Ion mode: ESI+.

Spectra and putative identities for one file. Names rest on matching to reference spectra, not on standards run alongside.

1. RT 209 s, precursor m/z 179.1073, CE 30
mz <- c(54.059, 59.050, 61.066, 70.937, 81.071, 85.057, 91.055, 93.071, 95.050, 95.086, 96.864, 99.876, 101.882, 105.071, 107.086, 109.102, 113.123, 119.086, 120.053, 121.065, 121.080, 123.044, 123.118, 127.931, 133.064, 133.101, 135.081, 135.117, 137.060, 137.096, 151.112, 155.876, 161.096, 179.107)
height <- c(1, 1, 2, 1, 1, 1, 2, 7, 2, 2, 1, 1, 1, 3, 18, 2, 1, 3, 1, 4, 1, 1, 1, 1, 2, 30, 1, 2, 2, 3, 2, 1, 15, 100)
assignment <- c(NA, "C3H7O+ (loss of C8H8O)", NA, NA, "C6H9+ (loss of C5H6O2)", NA, "C7H7+ (loss of C4H8O2)", "C7H9+ (loss of C4H6O2)", "C6H7O+ (loss of C5H8O)", "C7H11+ (loss of C4H4O2)", NA, NA, NA, "C8H9+ (loss of C3H6O2)", "C8H11+ (loss of C3H4O2)", "C8H13+ (loss of C3H2O2)", NA, "C9H11+ (loss of C2H4O2)", NA, "C8H9O+ (loss of C3H6O)", NA, "C7H7O2+ (loss of C4H8)", "C9H15+ (loss of C2O2)", NA, NA, "C10H13+ (loss of CH2O2)", NA, "C10H15+ (loss of CO2)", "C8H9O2+ (loss of C3H6)", "C9H13O+ (loss of C2H2O)", "C10H15O+ (loss of CO)", NA, "C11H13O+ (loss of H2O)", "C11H15O2+ (precursor)")
Ion formula C11H15O2+; adduct and structure open. (p = 1.00)

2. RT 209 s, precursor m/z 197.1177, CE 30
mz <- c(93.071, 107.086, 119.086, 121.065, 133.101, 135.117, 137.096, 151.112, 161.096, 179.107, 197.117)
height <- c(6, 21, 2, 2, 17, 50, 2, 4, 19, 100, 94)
assignment <- c("C7H9+ (loss of C4H8O3)", "C8H11+ (loss of C3H6O3)", "C9H11+ (loss of C2H6O3)", "C8H9O+ (loss of C3H8O2)", "C10H13+ (loss of CH2O2 + H2O)", "C10H15+ (loss of CH2O3)", "C9H13O+ (loss of C2H4O2)", "C10H15O+ (loss of CH2O2)", "C11H13O+ (loss of 2 H2O)", "C11H15O2+ (loss of H2O)", "C11H17O3+ (precursor)")
Neutral formula C11H16O3 ([M+H]+); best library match Loliolide, SMILES C1C(O)CC(C)(C)C2=CC(=O)OC12C.

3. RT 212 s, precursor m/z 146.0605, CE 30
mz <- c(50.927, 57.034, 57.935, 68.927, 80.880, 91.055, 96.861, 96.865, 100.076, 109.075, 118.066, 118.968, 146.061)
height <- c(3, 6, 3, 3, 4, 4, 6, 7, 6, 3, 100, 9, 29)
assignment <- c(NA, "C3H5O+ (loss of C6H3N)", NA, NA, NA, NA, NA, NA, NA, NA, "C8H8N+ (loss of CO)", NA, "C9H8NO+ (precursor)")
Ion formula C9H8NO+; adduct and structure open. (p = 0.96)

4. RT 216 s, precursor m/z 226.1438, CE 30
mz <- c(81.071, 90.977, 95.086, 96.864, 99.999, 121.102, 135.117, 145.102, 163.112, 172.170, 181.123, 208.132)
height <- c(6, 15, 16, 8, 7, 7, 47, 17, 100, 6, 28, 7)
assignment <- c("C6H9+ (loss of C6H11NO3)", NA, "C7H11+ (loss of C5H9NO3)", NA, NA, "C9H13+ (loss of C3H7NO3)", "C10H15+ (loss of C2H5NO3)", "C11H13+ (loss of CH7NO3)", "C11H15O+ (loss of CH5NO2)", NA, "C11H17O2+ (loss of CH3NO)", NA)
Ion formula C12H20NO3+; adduct and structure open. (p = 1.00)

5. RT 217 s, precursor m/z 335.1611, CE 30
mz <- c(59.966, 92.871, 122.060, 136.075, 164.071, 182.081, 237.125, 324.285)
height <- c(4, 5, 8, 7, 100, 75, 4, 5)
assignment <- c(NA, NA, "C7H8NO+", NA, "C9H10NO2+ (loss of C8H13NO3)", "C9H12NO3+ (loss of C8H11NO2)", "C12H17N2O3+ (loss of C5H6O2)", NA)
Ion formula C17H23N2O5+; adduct and structure open. (p = 0.97).
Structure candidates for C17H22N2O5 [M+H]+, most likely first: 0.34 CC(=O)c1c(C)[nH]c(C(=O)N2CC3COCCC3(C(=O)O)C2)c1C; 0.66 other

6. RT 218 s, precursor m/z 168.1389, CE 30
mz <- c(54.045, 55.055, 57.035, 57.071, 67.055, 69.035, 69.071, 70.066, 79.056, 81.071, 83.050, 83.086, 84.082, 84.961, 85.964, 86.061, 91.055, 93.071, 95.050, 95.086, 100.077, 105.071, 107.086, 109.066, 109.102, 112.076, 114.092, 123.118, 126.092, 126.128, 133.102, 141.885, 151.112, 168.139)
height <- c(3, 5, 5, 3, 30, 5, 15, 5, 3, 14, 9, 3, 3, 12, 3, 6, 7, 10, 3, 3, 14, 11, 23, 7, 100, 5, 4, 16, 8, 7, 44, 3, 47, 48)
assignment <- c(NA, "C4H7+ (loss of C6H11NO)", "C3H5O+ (loss of C7H13N)", NA, "C5H7+ (loss of C5H11NO)", "C4H5O+ (loss of C6H13N)", "C5H9+ (loss of C5H9NO)", "C4H8N+ (loss of C6H10O)", NA, "C6H9+ (loss of C4H9NO)", "C5H7O+ (loss of C5H11N)", NA, NA, NA, NA, "C4H8NO+ (loss of C6H10)", "C7H7+ (loss of C3H11NO)", "C7H9+ (loss of C3H9NO)", NA, NA, "C5H10NO+ (loss of C5H8)", "C8H9+ (loss of C2H9NO)", "C8H11+ (loss of C2H7NO)", "C7H9O+ (loss of C3H9N)", "C8H13+ (loss of C2H5NO)", "C6H10NO+ (loss of C4H8)", "C6H12NO+ (loss of C4H6)", "C9H15+ (loss of CH3NO)", "C7H12NO+ (loss of C3H6)", "C8H16N+ (loss of C2H2O)", "C10H13+ (loss of H2O + NH3)", NA, "C10H15O+ (loss of NH3)", "C10H18NO+ (precursor)")
Ion formula C10H18NO+; adduct and structure open. (p = 0.99)

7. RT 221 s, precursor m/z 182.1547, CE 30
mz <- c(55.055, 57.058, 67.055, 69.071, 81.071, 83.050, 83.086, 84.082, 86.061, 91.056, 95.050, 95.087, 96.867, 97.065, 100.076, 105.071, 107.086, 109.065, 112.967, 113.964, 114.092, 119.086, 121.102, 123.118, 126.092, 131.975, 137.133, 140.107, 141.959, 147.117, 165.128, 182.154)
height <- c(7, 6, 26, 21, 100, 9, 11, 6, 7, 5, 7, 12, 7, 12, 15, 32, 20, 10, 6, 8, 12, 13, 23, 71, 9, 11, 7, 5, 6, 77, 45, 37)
assignment <- c("C4H7+ (loss of C7H13NO)", NA, "C5H7+ (loss of C6H13NO)", "C5H9+ (loss of C6H11NO)", "C6H9+ (loss of C5H11NO)", "C5H7O+ (loss of C6H13N)", "C6H11+ (loss of C5H9NO)", "C5H10N+ (loss of C6H10O)", "C4H8NO+ (loss of C7H12)", NA, "C6H7O+ (loss of C5H13N)", "C7H11+ (loss of C4H9NO)", NA, "C6H9O+ (loss of C5H11N)", "C5H10NO+ (loss of C6H10)", "C8H9+ (loss of C3H11NO)", "C8H11+ (loss of C3H9NO)", "C7H9O+ (loss of C4H11N)", NA, NA, "C6H12NO+ (loss of C5H8)", "C9H11+ (loss of C2H9NO)", "C9H13+ (loss of C2H7NO)", "C9H15+ (loss of C2H5NO)", "C7H12NO+ (loss of C4H8)", NA, "C10H17+ (loss of CH3NO)", "C8H14NO+ (loss of C3H6)", NA, "C11H15+ (loss of H2O + NH3)", "C11H17O+ (loss of NH3)", "C11H20NO+ (precursor)")
Ion formula C11H20NO+; adduct and structure open. (p = 0.97)

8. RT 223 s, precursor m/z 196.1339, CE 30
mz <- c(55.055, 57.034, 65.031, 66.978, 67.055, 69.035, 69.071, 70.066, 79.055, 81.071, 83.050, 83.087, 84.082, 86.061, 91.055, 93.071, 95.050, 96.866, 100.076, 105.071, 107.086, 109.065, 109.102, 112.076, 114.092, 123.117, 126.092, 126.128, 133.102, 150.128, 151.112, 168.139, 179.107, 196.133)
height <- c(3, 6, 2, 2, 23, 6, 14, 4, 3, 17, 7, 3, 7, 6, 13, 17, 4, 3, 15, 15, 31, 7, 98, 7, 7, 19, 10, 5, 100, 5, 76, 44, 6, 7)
assignment <- c(NA, "C3H5O+ (loss of C8H13NO)", NA, NA, "C5H7+ (loss of C6H11NO2)", "C4H5O+ (loss of C7H13NO)", "C5H9+ (loss of C6H9NO2)", NA, NA, "C6H9+ (loss of C5H9NO2)", "C5H7O+ (loss of C6H11NO)", NA, "C5H10N+ (loss of C6H8O2)", "C4H8NO+ (loss of C7H10O)", "C7H7+ (loss of C4H11NO2)", "C7H9+ (loss of C4H9NO2)", "C6H7O+ (loss of C5H11NO)", NA, "C5H10NO+ (loss of C6H8O)", "C8H9+ (loss of C3H9NO2)", "C8H11+ (loss of C3H7NO2)", "C7H9O+ (loss of C4H9NO)", "C8H13+ (loss of C3H5NO2)", "C6H10NO+ (loss of C5H8O)", "C6H12NO+ (loss of C5H6O)", "C9H15+ (loss of C2H3NO2)", "C7H12NO+ (loss of C4H6O)", "C8H16N+ (loss of C3H2O2)", "C10H13+ (loss of CH5NO2)", "C10H16N+ (loss of CH2O2)", "C10H15O+ (loss of CH3NO)", "C10H18NO+ (loss of CO)", "C11H15O2+ (loss of NH3)", "C11H18NO2+ (precursor)")
Ion formula C11H18NO2+; adduct and structure open. (p = 0.98)

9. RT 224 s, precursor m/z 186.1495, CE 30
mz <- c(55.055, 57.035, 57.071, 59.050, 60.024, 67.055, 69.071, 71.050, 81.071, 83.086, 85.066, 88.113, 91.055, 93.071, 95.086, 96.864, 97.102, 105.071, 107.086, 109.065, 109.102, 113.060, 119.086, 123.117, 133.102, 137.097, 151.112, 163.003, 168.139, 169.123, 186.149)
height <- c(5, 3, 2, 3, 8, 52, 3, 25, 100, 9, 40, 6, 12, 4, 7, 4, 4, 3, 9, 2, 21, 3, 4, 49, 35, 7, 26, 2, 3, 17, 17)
assignment <- c("C4H7+ (loss of C6H13NO2)", NA, NA, NA, NA, "C5H7+ (loss of C5H13NO2)", NA, "C4H7O+ (loss of C6H13NO)", "C6H9+ (loss of C4H11NO2)", "C6H11+ (loss of C4H9NO2)", "C5H9O+ (loss of C5H11NO)", "C5H14N+ (loss of C5H6O2)", "C7H7+ (loss of C3H13NO2)", "C7H9+ (loss of C3H11NO2)", "C7H11+ (loss of C3H9NO2)", NA, "C7H13+ (loss of C3H7NO2)", NA, "C8H11+ (loss of C2H9NO2)", NA, "C8H13+ (loss of C2H7NO2)", NA, "C9H11+ (loss of CH9NO2)", "C9H15+ (loss of CH5NO2)", "C10H13+ (loss of 2 H2O + NH3)", "C9H13O+ (loss of CH7NO)", "C10H15O+ (loss of H2O + NH3)", NA, NA, "C10H17O2+ (loss of NH3)", "C10H20NO2+ (precursor)")
Ion formula C10H20NO2+; adduct and structure open. (p = 1.00)

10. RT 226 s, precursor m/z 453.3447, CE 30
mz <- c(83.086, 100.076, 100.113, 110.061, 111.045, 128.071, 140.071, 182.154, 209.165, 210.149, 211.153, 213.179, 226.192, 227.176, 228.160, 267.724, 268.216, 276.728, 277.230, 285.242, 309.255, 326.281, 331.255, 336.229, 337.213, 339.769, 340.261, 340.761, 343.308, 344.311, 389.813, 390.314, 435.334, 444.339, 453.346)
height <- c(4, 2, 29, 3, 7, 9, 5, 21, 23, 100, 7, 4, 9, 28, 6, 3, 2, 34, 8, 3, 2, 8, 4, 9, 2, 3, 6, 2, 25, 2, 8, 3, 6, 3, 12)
assignment <- c("C6H11+", NA, "C6H14N+", NA, "C6H7O2+", "C6H10NO2+", "C7H10NO2+", "C11H20NO+", "C12H21N2O+", "C12H20NO2+", NA, NA, "C12H24N3O+", "C12H23N2O2+", "C12H22NO3+", NA, NA, NA, NA, NA, NA, "C18H36N3O2+ (loss of C6H9NO2)", NA, "C18H30N3O3+ (loss of C6H15NO)", NA, NA, "C18H34N3O3+ (loss of C6H11NO)", NA, "C18H39N4O2+ (loss of C6H6O2)", NA, NA, NA, "C24H43N4O3+ (loss of H2O)", NA, "C24H45N4O4+ (precursor)")
C24H45N4O4+; most likely C24H44N4O4 as [M+H]+. No structure assigned. (p = 0.94).
Structure candidates for C24H44N4O4 [M+H]+, most likely first: 0.45 O=C1CCCCC(=O)NCCCCCCNC(=O)CCCCC(=O)NCCCCCCN1; 0.05 O=C1CCCCCNC(=O)CCCCCNC(=O)CCCCCNC(=O)CCCCCN1; 0.50 other

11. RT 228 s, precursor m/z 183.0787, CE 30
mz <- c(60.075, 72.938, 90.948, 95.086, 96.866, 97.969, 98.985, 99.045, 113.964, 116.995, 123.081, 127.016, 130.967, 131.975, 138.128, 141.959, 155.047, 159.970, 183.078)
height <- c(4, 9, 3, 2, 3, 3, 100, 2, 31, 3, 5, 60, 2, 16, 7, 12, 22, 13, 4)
assignment <- c(NA, NA, NA, NA, NA, NA, "H4O4P+ (loss of C6H12)", NA, NA, NA, NA, "C2H8O4P+ (loss of C4H8)", NA, NA, NA, NA, "C4H12O4P+ (loss of C2H4)", NA, "C6H16O4P+ (precursor)")
Triethyl phosphate, CCOP(=O)(OCC)OCC; C6H15O4P, [M+H]+. No standard was run. (p = 0.95).
Structure candidates for C6H15O4P [M+H]+, most likely first: 0.95 Triethyl phosphate, CCOP(=O)(OCC)OCC; 0.05 other

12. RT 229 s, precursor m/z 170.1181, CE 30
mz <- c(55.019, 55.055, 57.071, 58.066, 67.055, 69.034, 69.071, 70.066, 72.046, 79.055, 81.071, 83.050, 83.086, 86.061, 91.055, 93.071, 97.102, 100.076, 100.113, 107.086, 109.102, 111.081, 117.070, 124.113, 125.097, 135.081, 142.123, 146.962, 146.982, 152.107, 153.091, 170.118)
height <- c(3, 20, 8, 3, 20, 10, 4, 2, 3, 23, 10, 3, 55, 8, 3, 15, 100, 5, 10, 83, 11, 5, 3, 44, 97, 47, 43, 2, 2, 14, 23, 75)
assignment <- c(NA, "C4H7+ (loss of C5H9NO2)", "C4H9+ (loss of C5H7NO2)", NA, "C5H7+ (loss of C4H9NO2)", "C4H5O+ (loss of C5H11NO)", NA, NA, NA, "C6H7+ (loss of C3H9NO2)", "C6H9+ (loss of C3H7NO2)", NA, "C6H11+ (loss of C3H5NO2)", "C4H8NO+ (loss of C5H8O)", NA, "C7H9+ (loss of C2H7NO2)", "C7H13+ (loss of C2H3NO2)", "C5H10NO+ (loss of C4H6O)", "C6H14N+ (loss of C3H2O2)", "C8H11+ (loss of CH5NO2)", "C8H13+ (loss of CH3NO2)", "C7H11O+ (loss of C2H5NO)", NA, "C8H14N+ (loss of CH2O2)", "C8H13O+ (loss of CH3NO)", "C9H11O+ (loss of H2O + NH3)", "C8H16NO+ (loss of CO)", NA, NA, "C9H14NO+ (loss of H2O)", "C9H13O2+ (loss of NH3)", "C9H16NO2+ (precursor)")
Ion formula C9H16NO2+; adduct and structure open. Possibly formed in the source. (p = 1.00)

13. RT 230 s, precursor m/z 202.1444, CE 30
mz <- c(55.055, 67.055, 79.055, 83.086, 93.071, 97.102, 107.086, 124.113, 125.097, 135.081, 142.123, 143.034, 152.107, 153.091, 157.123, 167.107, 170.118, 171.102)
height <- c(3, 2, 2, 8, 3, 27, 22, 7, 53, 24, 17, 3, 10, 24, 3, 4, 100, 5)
assignment <- c(NA, NA, NA, "C6H11+ (loss of C4H9NO3)", NA, "C7H13+ (loss of C3H7NO3)", "C8H11+ (loss of C2H9NO3)", "C8H14N+ (loss of C2H6O3)", "C8H13O+ (loss of C2H7NO2)", "C9H11O+ (loss of CH9NO2)", "C8H16NO+ (loss of C2H4O2)", NA, "C9H14NO+ (loss of CH6O2)", "C9H13O2+ (loss of CH7NO)", NA, NA, "C9H16NO2+ (loss of CH4O)", "C9H15O3+ (loss of CH5N)")
C10H20NO3+; most likely C10H19NO3 as [M+H]+. No structure assigned. (p = 0.99).
Structure candidates for C10H19NO3 [M+H]+, most likely first: 0.42 methyl 9-amino-9-oxononanoate, COC(=O)CCCCCCCC(N)=O; 0.03 10-amino-10-oxodecanoic acid, NC(=O)CCCCCCCCC(=O)O; 0.03 8-amino-3,6-dimethyl-8-oxooctanoic acid, CC(CCC(C)CC(=O)O)CC(N)=O; 0.52 other

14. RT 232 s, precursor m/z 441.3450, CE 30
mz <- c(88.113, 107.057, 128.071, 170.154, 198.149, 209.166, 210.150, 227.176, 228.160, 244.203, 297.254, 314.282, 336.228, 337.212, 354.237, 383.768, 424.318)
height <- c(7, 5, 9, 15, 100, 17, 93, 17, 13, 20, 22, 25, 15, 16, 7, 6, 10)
assignment <- c("C5H14N+", NA, "C6H10NO2+", "C10H20NO+", "C11H20NO2+", "C12H21N2O+", "C12H20NO2+", "C12H23N2O2+", "C12H22NO3+", "C12H26N3O2+ (loss of C11H19NO2)", "C17H33N2O2+ (loss of C6H12N2O2)", "C17H36N3O2+ (loss of C6H9NO2)", NA, NA, NA, NA, "C23H42N3O4+ (loss of NH3)")
C23H45N4O4+; most likely C23H44N4O4 as [M+H]+. No structure assigned. (p = 0.96)

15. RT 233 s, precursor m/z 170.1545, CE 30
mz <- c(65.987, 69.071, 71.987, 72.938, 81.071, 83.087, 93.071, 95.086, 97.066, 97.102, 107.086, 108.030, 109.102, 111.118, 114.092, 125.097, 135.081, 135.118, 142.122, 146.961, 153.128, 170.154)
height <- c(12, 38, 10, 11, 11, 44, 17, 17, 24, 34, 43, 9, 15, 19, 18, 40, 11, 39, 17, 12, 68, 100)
assignment <- c(NA, "C5H9+ (loss of C5H11NO)", NA, NA, "C6H9+ (loss of C4H11NO)", "C6H11+ (loss of C4H9NO)", "C7H9+ (loss of C3H11NO)", "C7H11+ (loss of C3H9NO)", "C6H9O+ (loss of C4H11N)", "C7H13+ (loss of C3H7NO)", "C8H11+ (loss of C2H9NO)", NA, "C8H13+ (loss of C2H7NO)", "C8H15+ (loss of C2H5NO)", "C6H12NO+ (loss of C4H8)", "C8H13O+ (loss of C2H7N)", NA, "C10H15+ (loss of H2O + NH3)", "C8H16NO+ (loss of C2H4)", NA, "C10H17O+ (loss of NH3)", "C10H20NO+ (precursor)")
Ion formula C10H20NO+; adduct and structure open. (p = 0.97)

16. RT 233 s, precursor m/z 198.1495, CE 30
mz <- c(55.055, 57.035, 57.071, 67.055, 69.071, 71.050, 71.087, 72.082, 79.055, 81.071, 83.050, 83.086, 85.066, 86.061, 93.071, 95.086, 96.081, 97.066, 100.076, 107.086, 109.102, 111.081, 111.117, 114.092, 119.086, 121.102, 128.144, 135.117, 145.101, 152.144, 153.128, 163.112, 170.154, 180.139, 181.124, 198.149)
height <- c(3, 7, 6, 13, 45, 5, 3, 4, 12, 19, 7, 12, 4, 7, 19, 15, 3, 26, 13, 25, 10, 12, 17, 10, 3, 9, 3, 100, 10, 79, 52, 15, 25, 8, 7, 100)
assignment <- c(NA, "C3H5O+ (loss of C8H15NO)", "C4H9+ (loss of C7H11NO2)", "C5H7+ (loss of C6H13NO2)", "C5H9+ (loss of C6H11NO2)", "C4H7O+ (loss of C7H13NO)", NA, NA, "C6H7+ (loss of C5H13NO2)", "C6H9+ (loss of C5H11NO2)", "C5H7O+ (loss of C6H13NO)", "C6H11+ (loss of C5H9NO2)", "C5H9O+ (loss of C6H11NO)", "C4H8NO+ (loss of C7H12O)", "C7H9+ (loss of C4H11NO2)", "C7H11+ (loss of C4H9NO2)", NA, "C6H9O+ (loss of C5H11NO)", "C5H10NO+ (loss of C6H10O)", "C8H11+ (loss of C3H9NO2)", "C8H13+ (loss of C3H7NO2)", "C7H11O+ (loss of C4H9NO)", "C8H15+ (loss of C3H5NO2)", "C6H12NO+ (loss of C5H8O)", NA, "C9H13+ (loss of C2H7NO2)", NA, "C10H15+ (loss of CH5NO2)", "C11H13+ (loss of 2 H2O + NH3)", "C10H18N+ (loss of CH2O2)", "C10H17O+ (loss of CH3NO)", "C11H15O+ (loss of H2O + NH3)", "C10H20NO+ (loss of CO)", "C11H18NO+ (loss of H2O)", "C11H17O2+ (loss of NH3)", "C11H20NO2+ (precursor)")
Ion formula C11H20NO2+; adduct and structure open. (p = 1.00) May be an in-source fragment of 14.

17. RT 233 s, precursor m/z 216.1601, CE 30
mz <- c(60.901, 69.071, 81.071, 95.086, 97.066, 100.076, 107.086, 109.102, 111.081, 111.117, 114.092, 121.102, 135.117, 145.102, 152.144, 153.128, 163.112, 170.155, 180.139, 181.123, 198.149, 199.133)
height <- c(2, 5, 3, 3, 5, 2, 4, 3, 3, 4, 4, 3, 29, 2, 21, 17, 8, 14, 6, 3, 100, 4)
assignment <- c(NA, "C5H9+ (loss of C6H13NO3)", "C6H9+ (loss of C5H13NO3)", "C7H11+ (loss of C4H11NO3)", "C6H9O+ (loss of C5H13NO2)", "C5H10NO+ (loss of C6H12O2)", "C8H11+ (loss of C3H11NO3)", "C8H13+ (loss of C3H9NO3)", "C7H11O+ (loss of C4H11NO2)", "C8H15+ (loss of C3H7NO3)", NA, NA, "C10H15+ (loss of CH7NO3)", NA, "C10H18N+ (loss of CH2O2 + H2O)", "C10H17O+ (loss of CH5NO2)", "C11H15O+ (loss of 2 H2O + NH3)", "C10H20NO+ (loss of CH2O2)", "C11H18NO+ (loss of 2 H2O)", "C11H17O2+ (loss of H2O + NH3)", "C11H20NO2+ (loss of H2O)", "C11H19O3+ (loss of NH3)")
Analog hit: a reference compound | CCCC(C)CC(CN)CC(=O)O | [M+H]+ | delta +27.9949 | +CO. 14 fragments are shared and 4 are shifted. So [M+H]+ of C11H21NO3. Treat the relationship as a lead only.

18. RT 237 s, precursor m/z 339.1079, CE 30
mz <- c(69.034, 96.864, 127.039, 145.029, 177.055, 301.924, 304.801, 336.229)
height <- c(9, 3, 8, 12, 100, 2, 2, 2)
assignment <- c("C4H5O+", NA, "C6H7O3+", "C9H5O2+ (loss of C7H14O6)", "C10H9O3+ (loss of C6H10O5)", NA, NA, NA)
Ion formula C16H19O8+; adduct and structure open. (p = 1.00)
